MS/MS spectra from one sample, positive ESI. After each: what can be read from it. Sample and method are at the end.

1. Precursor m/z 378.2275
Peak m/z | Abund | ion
137.132 | 9 | C10H17+
147.080 | 10 | C10H11O+
175.075 | 7 | C11H11O2+
191.034 | 25 | C10H7O4+
191.071 | 13 | C11H11O3+
219.065 | 38 | C12H11O4+
223.060 | 39 | C11H11O5+
233.081 | 14 | C13H13O4+
247.096 | 14 | C14H15O4+
283.169 | 24 | C19H23O2+
311.164 | 12 | C20H23O3+
315.195 | 100 | C20H27O3+
316.198 | 12 | 
329.174 | 13 | C20H25O4+
343.190 | 55 | C21H27O4+
344.193 | 8 | 
361.201 | 9 | C21H29O5+
378.227 | 8 | C21H32NO5+ (precursor)
Assignment: Composition C21H32NO5+; not identified further. Confidence 0.94. RT = 4.1 min

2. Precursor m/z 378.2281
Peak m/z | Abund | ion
137.133 | 9 | C10H17+
147.081 | 11 | C10H11O+
191.034 | 27 | C10H7O4+
191.070 | 17 | C11H11O3+
207.065 | 9 | C11H11O4+
219.065 | 43 | C12H11O4+
223.060 | 38 | C11H11O5+
233.081 | 13 | C13H13O4+
247.097 | 16 | C14H15O4+
283.169 | 25 | C19H23O2+
311.163 | 11 | C20H23O3+
315.195 | 100 | C20H27O3+
316.198 | 14 | 
329.176 | 16 | C20H25O4+
343.190 | 60 | C21H27O4+
344.196 | 10 | 
361.203 | 9 | 
378.225 | 8 | C21H32NO5+ (precursor)
Assignment: Likely formula C21H28O5 ([M+NH4]+, ion C21H32NO5+). Confidence 0.91. RT = 4.1 min

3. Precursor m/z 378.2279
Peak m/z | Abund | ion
123.117 | 8 | 
137.132 | 10 | C10H17+
147.082 | 10 | 
191.034 | 29 | C10H7O4+
191.071 | 15 | C11H11O3+
207.065 | 8 | C11H11O4+
219.065 | 41 | C12H11O4+
223.060 | 41 | C11H11O5+
233.080 | 13 | C13H13O4+
247.097 | 11 | C14H15O4+
283.170 | 23 | C19H23O2+
311.164 | 10 | C20H23O3+
315.195 | 100 | C20H27O3+
316.198 | 14 | 
329.176 | 17 | C20H25O4+
343.190 | 55 | C21H27O4+
344.193 | 9 | 
378.225 | 8 | C21H32NO5+ (precursor)
Assignment: Likely formula C21H28O5 ([M+NH4]+, ion C21H32NO5+). Confidence 0.91. RT = 4.1 min

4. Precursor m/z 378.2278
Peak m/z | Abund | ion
137.133 | 8 | C10H17+
147.080 | 9 | C10H11O+
175.074 | 7 | C11H11O2+
191.034 | 28 | C10H7O4+
191.071 | 14 | C11H11O3+
207.065 | 8 | C11H11O4+
219.065 | 38 | C12H11O4+
223.060 | 41 | C11H11O5+
233.081 | 15 | C13H13O4+
247.096 | 13 | C14H15O4+
283.170 | 23 | C19H23O2+
311.163 | 10 | C20H23O3+
315.195 | 100 | C20H27O3+
316.198 | 14 | 
329.174 | 15 | C20H25O4+
343.190 | 56 | C21H27O4+
344.193 | 9 | 
361.201 | 8 | C21H29O5+
Assignment: Likely formula C21H28O5 ([M+NH4]+, ion C21H32NO5+). Confidence 0.91. RT = 4.2 min

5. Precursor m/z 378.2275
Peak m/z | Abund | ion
137.132 | 9 | C10H17+
147.081 | 9 | C10H11O+
191.033 | 28 | C10H7O4+
191.070 | 12 | C11H11O3+
207.065 | 8 | C11H11O4+
219.065 | 32 | C12H11O4+
223.060 | 39 | C11H11O5+
233.081 | 12 | C13H13O4+
247.096 | 13 | C14H15O4+
283.169 | 23 | C19H23O2+
311.164 | 9 | C20H23O3+
315.195 | 100 | C20H27O3+
316.199 | 14 | 
329.173 | 15 | 
343.190 | 62 | C21H27O4+
344.193 | 8 | 
361.199 | 10 | 
378.227 | 10 | C21H32NO5+ (precursor)
Assignment: Likely formula C21H28O5 ([M+NH4]+, ion C21H32NO5+). Confidence 0.91. RT = 4.2 min

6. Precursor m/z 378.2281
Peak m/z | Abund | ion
137.133 | 9 | C10H17+
147.081 | 9 | C10H11O+
191.034 | 25 | C10H7O4+
191.069 | 15 | C11H11O3+
207.065 | 7 | C11H11O4+
219.065 | 34 | C12H11O4+
223.060 | 41 | C11H11O5+
233.080 | 14 | C13H13O4+
247.096 | 14 | C14H15O4+
283.169 | 21 | C19H23O2+
311.164 | 10 | C20H23O3+
315.194 | 100 | C20H27O3+
316.198 | 13 | 
329.173 | 14 | C20H25O4+
343.190 | 64 | C21H27O4+
344.194 | 9 | 
361.200 | 9 | C21H29O5+
378.228 | 10 | C21H32NO5+ (precursor)
Assignment: Likely formula C21H28O5 ([M+NH4]+, ion C21H32NO5+). Confidence 0.91. RT = 4.2 min

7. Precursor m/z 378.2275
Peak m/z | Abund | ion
123.117 | 7 | 
147.080 | 11 | C10H11O+
187.038 | 7 | C11H7O3+
191.034 | 25 | C10H7O4+
191.070 | 16 | C11H11O3+
219.065 | 39 | C12H11O4+
223.060 | 36 | C11H11O5+
233.080 | 15 | C13H13O4+
247.096 | 13 | C14H15O4+
283.169 | 21 | C19H23O2+
311.162 | 10 | 
315.196 | 100 | C20H27O3+
316.199 | 15 | 
329.174 | 15 | C20H25O4+
343.190 | 57 | C21H27O4+
344.194 | 9 | 
361.199 | 10 | 
378.226 | 10 | C21H32NO5+ (precursor)
Assignment: Likely formula C21H28O5 ([M+NH4]+, ion C21H32NO5+). Confidence 0.91. RT = 4.2 min

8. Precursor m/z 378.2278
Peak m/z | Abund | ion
137.133 | 6 | C10H17+
147.081 | 9 | C10H11O+
191.034 | 26 | C10H7O4+
191.070 | 14 | C11H11O3+
207.065 | 7 | C11H11O4+
219.065 | 43 | C12H11O4+
223.060 | 41 | C11H11O5+
233.080 | 15 | C13H13O4+
247.095 | 12 | C14H15O4+
283.168 | 24 | C19H23O2+
311.162 | 9 | 
315.195 | 100 | C20H27O3+
316.197 | 17 | 
329.174 | 13 | C20H25O4+
343.190 | 55 | C21H27O4+
344.190 | 8 | 
361.200 | 10 | C21H29O5+
378.226 | 8 | C21H32NO5+ (precursor)
Assignment: Likely formula C21H28O5 ([M+NH4]+, ion C21H32NO5+). Confidence 0.91. RT = 4.2 min

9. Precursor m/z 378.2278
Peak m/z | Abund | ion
137.132 | 10 | C10H17+
147.080 | 10 | C10H11O+
160.052 | 8 | 
191.033 | 26 | C10H7O4+
191.070 | 16 | C11H11O3+
207.065 | 11 | C11H11O4+
219.065 | 44 | C12H11O4+
223.060 | 41 | C11H11O5+
233.080 | 15 | C13H13O4+
247.096 | 14 | C14H15O4+
283.168 | 22 | C19H23O2+
311.164 | 10 | C20H23O3+
315.195 | 100 | C20H27O3+
316.199 | 13 | 
329.173 | 14 | C20H25O4+
343.191 | 56 | C21H27O4+
344.193 | 9 | 
378.227 | 8 | C21H32NO5+ (precursor)
Assignment: Likely formula C21H28O5 ([M+NH4]+, ion C21H32NO5+). Confidence 0.91. RT = 4.2 min

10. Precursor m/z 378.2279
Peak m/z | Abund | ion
123.116 | 8 | 
137.133 | 10 | C10H17+
147.080 | 11 | C10H11O+
191.034 | 31 | C10H7O4+
191.070 | 14 | C11H11O3+
207.065 | 9 | C11H11O4+
219.065 | 42 | C12H11O4+
223.060 | 39 | C11H11O5+
233.081 | 15 | C13H13O4+
247.097 | 14 | C14H15O4+
283.168 | 24 | C19H23O2+
311.163 | 12 | C20H23O3+
315.195 | 100 | C20H27O3+
316.196 | 14 | 
329.174 | 14 | C20H25O4+
343.190 | 60 | C21H27O4+
361.201 | 11 | C21H29O5+
378.226 | 10 | C21H32NO5+ (precursor)
Assignment: Likely formula C21H28O5 ([M+NH4]+, ion C21H32NO5+). Confidence 0.91. RT = 4.2 min

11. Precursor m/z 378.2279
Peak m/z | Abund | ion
123.116 | 7 | 
147.081 | 9 | C10H11O+
191.034 | 25 | C10H7O4+
191.070 | 13 | C11H11O3+
207.065 | 8 | C11H11O4+
219.065 | 37 | C12H11O4+
223.060 | 39 | C11H11O5+
233.080 | 13 | C13H13O4+
247.096 | 12 | C14H15O4+
283.169 | 22 | C19H23O2+
311.163 | 11 | C20H23O3+
315.196 | 100 | C20H27O3+
316.198 | 15 | 
329.174 | 13 | C20H25O4+
343.190 | 58 | C21H27O4+
344.194 | 8 | 
361.200 | 9 | C21H29O5+
378.227 | 9 | C21H32NO5+ (precursor)
Assignment: Likely formula C21H28O5 ([M+NH4]+, ion C21H32NO5+). Confidence 0.91. RT = 4.2 min

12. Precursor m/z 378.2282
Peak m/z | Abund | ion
137.133 | 9 | C10H17+
147.080 | 10 | C10H11O+
191.035 | 30 | C10H7O4+
191.070 | 14 | C11H11O3+
207.064 | 8 | 
219.065 | 39 | C12H11O4+
223.060 | 39 | C11H11O5+
233.082 | 13 | C13H13O4+
247.096 | 14 | C14H15O4+
283.169 | 22 | C19H23O2+
311.163 | 10 | C20H23O3+
315.196 | 100 | C20H27O3+
316.199 | 14 | 
329.173 | 13 | 
343.190 | 56 | C21H27O4+
344.192 | 8 | 
361.199 | 8 | 
378.228 | 7 | C21H32NO5+ (precursor)
Assignment: Likely formula C21H28O5 ([M+NH4]+, ion C21H32NO5+). Confidence 0.91. RT = 4.2 min

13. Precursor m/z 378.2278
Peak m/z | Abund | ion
123.116 | 8 | 
137.133 | 10 | C10H17+
147.080 | 9 | C10H11O+
191.034 | 26 | C10H7O4+
191.070 | 15 | C11H11O3+
219.065 | 40 | C12H11O4+
223.060 | 40 | C11H11O5+
233.079 | 14 | 
247.096 | 13 | C14H15O4+
283.169 | 21 | C19H23O2+
311.162 | 9 | 
315.195 | 100 | C20H27O3+
316.198 | 12 | 
329.173 | 14 | C20H25O4+
343.190 | 57 | C21H27O4+
344.195 | 8 | 
361.200 | 9 | C21H29O5+
378.226 | 9 | C21H32NO5+ (precursor)
Assignment: Likely formula C21H28O5 ([M+NH4]+, ion C21H32NO5+). Confidence 0.91. RT = 4.3 min

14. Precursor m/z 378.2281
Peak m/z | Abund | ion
137.133 | 8 | C10H17+
147.081 | 10 | C10H11O+
191.034 | 24 | C10H7O4+
191.070 | 14 | C11H11O3+
207.065 | 8 | C11H11O4+
219.065 | 38 | C12H11O4+
223.060 | 39 | C11H11O5+
233.081 | 14 | C13H13O4+
247.097 | 13 | C14H15O4+
283.169 | 23 | C19H23O2+
311.164 | 10 | C20H23O3+
315.196 | 100 | C20H27O3+
316.198 | 14 | 
329.174 | 13 | C20H25O4+
343.190 | 59 | C21H27O4+
344.192 | 9 | 
361.200 | 10 | C21H29O5+
378.226 | 9 | C21H32NO5+ (precursor)
Assignment: Likely formula C21H28O5 ([M+NH4]+, ion C21H32NO5+). Confidence 0.91. RT = 4.3 min

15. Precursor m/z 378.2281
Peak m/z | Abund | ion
123.116 | 9 | 
137.133 | 10 | C10H17+
147.081 | 9 | C10H11O+
191.034 | 32 | C10H7O4+
191.071 | 14 | C11H11O3+
219.065 | 42 | C12H11O4+
223.060 | 42 | C11H11O5+
233.082 | 17 | C13H13O4+
247.097 | 16 | C14H15O4+
283.169 | 24 | C19H23O2+
311.164 | 10 | C20H23O3+
315.195 | 100 | C20H27O3+
316.199 | 15 | 
329.174 | 14 | C20H25O4+
343.190 | 61 | C21H27O4+
344.193 | 8 | 
361.201 | 9 | C21H29O5+
378.227 | 9 | C21H32NO5+ (precursor)
Assignment: Likely formula C21H28O5 ([M+NH4]+, ion C21H32NO5+). Confidence 0.91. RT = 4.3 min

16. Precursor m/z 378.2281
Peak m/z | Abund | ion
123.117 | 9 | 
137.132 | 9 | C10H17+
147.080 | 10 | C10H11O+
191.034 | 30 | C10H7O4+
191.070 | 14 | C11H11O3+
219.065 | 43 | C12H11O4+
223.060 | 44 | C11H11O5+
233.081 | 15 | C13H13O4+
247.096 | 15 | C14H15O4+
283.169 | 23 | C19H23O2+
311.162 | 11 | 
315.195 | 100 | C20H27O3+
316.199 | 17 | 
329.174 | 16 | C20H25O4+
343.190 | 62 | C21H27O4+
344.193 | 10 | 
361.200 | 9 | C21H29O5+
378.227 | 9 | C21H32NO5+ (precursor)
Assignment: Likely formula C21H28O5 ([M+NH4]+, ion C21H32NO5+). Confidence 0.91. RT = 4.3 min

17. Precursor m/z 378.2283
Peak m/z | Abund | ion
137.133 | 10 | C10H17+
147.080 | 11 | C10H11O+
191.034 | 28 | C10H7O4+
191.069 | 15 | C11H11O3+
207.065 | 10 | C11H11O4+
219.065 | 38 | C12H11O4+
223.060 | 45 | C11H11O5+
233.080 | 15 | C13H13O4+
247.096 | 16 | C14H15O4+
283.169 | 25 | C19H23O2+
311.164 | 11 | C20H23O3+
315.195 | 100 | C20H27O3+
316.199 | 15 | 
329.175 | 15 | C20H25O4+
343.191 | 59 | C21H27O4+
344.194 | 9 | 
361.200 | 11 | C21H29O5+
378.226 | 9 | C21H32NO5+ (precursor)
Assignment: Likely formula C21H28O5 ([M+NH4]+, ion C21H32NO5+). Confidence 0.91. RT = 4.3 min

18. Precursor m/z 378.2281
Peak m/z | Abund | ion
123.117 | 9 | 
147.080 | 10 | C10H11O+
191.034 | 27 | C10H7O4+
191.070 | 14 | C11H11O3+
207.066 | 8 | 
219.065 | 42 | C12H11O4+
223.059 | 44 | C11H11O5+
233.080 | 16 | C13H13O4+
247.096 | 16 | C14H15O4+
283.168 | 23 | C19H23O2+
311.163 | 12 | C20H23O3+
315.195 | 100 | C20H27O3+
316.198 | 13 | 
329.174 | 12 | C20H25O4+
343.190 | 58 | C21H27O4+
344.194 | 8 | 
361.200 | 10 | C21H29O5+
378.228 | 9 | C21H32NO5+ (precursor)
Assignment: Likely formula C21H28O5 ([M+NH4]+, ion C21H32NO5+). Confidence 0.91. RT = 4.3 min

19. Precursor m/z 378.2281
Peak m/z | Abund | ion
123.117 | 7 | 
147.081 | 10 | C10H11O+
191.034 | 26 | C10H7O4+
191.070 | 14 | C11H11O3+
207.066 | 9 | 
219.065 | 43 | C12H11O4+
223.060 | 46 | C11H11O5+
233.080 | 12 | C13H13O4+
247.096 | 19 | C14H15O4+
283.169 | 23 | C19H23O2+
311.163 | 12 | C20H23O3+
315.195 | 100 | C20H27O3+
316.197 | 13 | 
329.174 | 19 | C20H25O4+
343.189 | 55 | 
344.194 | 10 | 
361.201 | 11 | C21H29O5+
378.226 | 8 | C21H32NO5+ (precursor)
Assignment: Likely formula C21H28O5 ([M+NH4]+, ion C21H32NO5+). Confidence 0.91. RT = 4.3 min

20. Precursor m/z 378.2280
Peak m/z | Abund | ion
123.116 | 8 | 
137.132 | 7 | C10H17+
147.080 | 11 | C10H11O+
191.034 | 22 | C10H7O4+
191.070 | 17 | C11H11O3+
219.065 | 34 | C12H11O4+
223.060 | 33 | C11H11O5+
233.079 | 16 | 
247.095 | 13 | C14H15O4+
283.170 | 24 | C19H23O2+
311.163 | 11 | C20H23O3+
315.195 | 100 | C20H27O3+
316.199 | 13 | 
329.174 | 14 | C20H25O4+
343.190 | 52 | C21H27O4+
344.193 | 9 | 
361.202 | 7 | C21H29O5+
378.226 | 7 | C21H32NO5+ (precursor)
Assignment: Likely formula C21H28O5 ([M+NH4]+, ion C21H32NO5+). Confidence 0.91. RT = 4.3 min

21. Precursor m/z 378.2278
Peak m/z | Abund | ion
147.080 | 9 | C10H11O+
175.037 | 7 | 
191.034 | 17 | C10H7O4+
191.071 | 11 | C11H11O3+
207.066 | 9 | C11H11O4+
219.065 | 35 | C12H11O4+
223.061 | 38 | C11H11O5+
233.081 | 13 | C13H13O4+
247.096 | 14 | C14H15O4+
283.168 | 19 | 
311.160 | 6 | 
315.195 | 100 | C20H27O3+
316.201 | 18 | 
329.174 | 15 | C20H25O4+
343.190 | 57 | C21H27O4+
344.196 | 9 | 
361.200 | 9 | C21H29O5+
378.227 | 11 | C21H32NO5+ (precursor)
Assignment: Likely formula C21H28O5 ([M+NH4]+, ion C21H32NO5+). Confidence 0.91. RT = 4.3 min

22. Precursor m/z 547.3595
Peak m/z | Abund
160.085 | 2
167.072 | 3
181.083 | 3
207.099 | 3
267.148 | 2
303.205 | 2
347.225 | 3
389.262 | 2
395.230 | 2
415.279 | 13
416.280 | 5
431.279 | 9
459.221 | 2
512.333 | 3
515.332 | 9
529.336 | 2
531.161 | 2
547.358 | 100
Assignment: No confident match or formula. RT = 4.4 min

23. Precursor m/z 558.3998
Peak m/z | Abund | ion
93.070 | 64 | C7H9+
97.064 | 30 | 
107.085 | 66 | C8H11+
109.100 | 75 | C8H13+
119.085 | 32 | C9H11+
121.102 | 57 | 
125.097 | 27 | C8H13O+
131.085 | 25 | C10H11+
133.101 | 65 | 
135.117 | 100 | 
145.101 | 50 | C11H13+
147.118 | 45 | 
159.116 | 65 | 
173.134 | 38 | 
175.148 | 52 | 
187.148 | 24 | C14H19+
193.160 | 24 | C13H21O+
229.192 | 26 | 
Assignment: Likely formula C30H52O8 ([M+NH4]+, ion C30H56NO8+). Confidence 0.95. RT = 4.4 min

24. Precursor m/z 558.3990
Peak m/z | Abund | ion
93.070 | 67 | C7H9+
95.085 | 43 | C7H11+
107.085 | 67 | C8H11+
109.101 | 84 | C8H13+
111.081 | 26 | C7H11O+
119.086 | 43 | C9H11+
131.086 | 28 | C10H11+
133.103 | 65 | 
135.117 | 100 | 
145.101 | 58 | C11H13+
147.118 | 75 | 
149.133 | 27 | 
151.112 | 38 | C10H15O+
159.117 | 63 | 
161.132 | 52 | 
175.148 | 33 | 
187.147 | 26 | C14H19+
229.195 | 26 | C17H25+
Assignment: Likely formula C30H52O8 ([M+NH4]+, ion C30H56NO8+). Confidence 0.95. RT = 4.4 min

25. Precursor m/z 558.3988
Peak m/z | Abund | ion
93.069 | 59 | C7H9+
95.086 | 47 | C7H11+
107.085 | 46 | C8H11+
109.101 | 82 | C8H13+
119.086 | 25 | C9H11+
125.097 | 25 | C8H13O+
133.101 | 29 | 
135.117 | 100 | 
145.102 | 35 | C11H13+
147.118 | 33 | 
157.100 | 33 | C12H13+
159.116 | 62 | 
161.133 | 52 | 
171.116 | 32 | C13H15+
173.133 | 37 | C13H17+
175.149 | 57 | 
191.140 | 35 | 
193.157 | 31 | 
Assignment: Likely formula C30H52O8 ([M+NH4]+, ion C30H56NO8+). Confidence 0.95. RT = 4.4 min

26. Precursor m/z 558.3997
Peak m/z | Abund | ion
93.071 | 60 | 
95.086 | 33 | C7H11+
105.069 | 20 | C8H9+
107.086 | 48 | C8H11+
109.102 | 67 | 
119.086 | 38 | C9H11+
121.101 | 29 | 
125.096 | 19 | C8H13O+
131.086 | 19 | C10H11+
133.100 | 50 | 
135.117 | 100 | 
145.100 | 27 | 
147.118 | 38 | 
159.116 | 33 | 
161.134 | 31 | 
173.130 | 42 | 
175.148 | 46 | 
185.133 | 19 | C14H17+
Assignment: Likely formula C30H52O8 ([M+NH4]+, ion C30H56NO8+). Confidence 0.95. RT = 4.4 min

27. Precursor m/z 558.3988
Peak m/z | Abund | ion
81.071 | 28 | C6H9+
93.070 | 68 | C7H9+
105.069 | 29 | C8H9+
107.086 | 61 | C8H11+
109.101 | 84 | C8H13+
121.100 | 48 | 
123.116 | 27 | 
133.101 | 51 | 
135.117 | 100 | 
145.101 | 31 | C11H13+
147.116 | 29 | 
151.112 | 25 | 
159.116 | 60 | 
161.132 | 25 | 
173.133 | 42 | C13H17+
175.150 | 51 | 
199.146 | 22 | 
201.164 | 24 | C15H21+
Assignment: Level 3: related to the [M+NH4]+ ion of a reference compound, C=C1C(OC2OC(CO)C(O)C(O)C2O)CC2C(C)(C)C(O)CCC2(C)C1CCC(C)=CCO, with +C4H8 (+56.0626 Da). Ion C30H56NO8+, neutral C30H52O8. The link is tentative. RT = 4.4 min

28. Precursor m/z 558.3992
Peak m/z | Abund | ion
81.069 | 25 | C6H9+
93.070 | 51 | C7H9+
95.085 | 21 | C7H11+
107.085 | 33 | C8H11+
109.100 | 54 | C8H13+
119.085 | 28 | C9H11+
121.101 | 31 | 
125.096 | 19 | C8H13O+
133.101 | 35 | 
135.117 | 100 | 
145.100 | 18 | 
147.117 | 29 | 
157.101 | 18 | C12H13+
159.116 | 34 | 
161.132 | 28 | 
173.131 | 22 | C13H17+
175.148 | 31 | 
193.159 | 27 | C13H21O+
Assignment: Likely formula C30H52O8 ([M+NH4]+, ion C30H56NO8+). Confidence 0.95. RT = 4.4 min

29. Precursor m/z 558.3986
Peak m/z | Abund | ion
81.069 | 27 | C6H9+
93.070 | 53 | C7H9+
95.086 | 31 | C7H11+
105.070 | 30 | C8H9+
107.086 | 57 | C8H11+
109.101 | 58 | C8H13+
119.086 | 33 | C9H11+
121.101 | 23 | 
133.101 | 38 | 
135.116 | 100 | 
147.117 | 48 | 
159.115 | 50 | 
161.134 | 32 | 
173.131 | 43 | 
175.147 | 58 | 
185.133 | 24 | C14H17+
187.147 | 25 | 
193.160 | 24 | 
Assignment: Likely formula C30H52O8 ([M+NH4]+, ion C30H56NO8+). Confidence 0.96. RT = 4.5 min

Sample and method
Source given for the study: eudicotyledons
Instrument: Maxis II q-TOF
Preparation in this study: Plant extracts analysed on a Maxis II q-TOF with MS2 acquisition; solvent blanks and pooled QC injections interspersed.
Title: Various plant parts
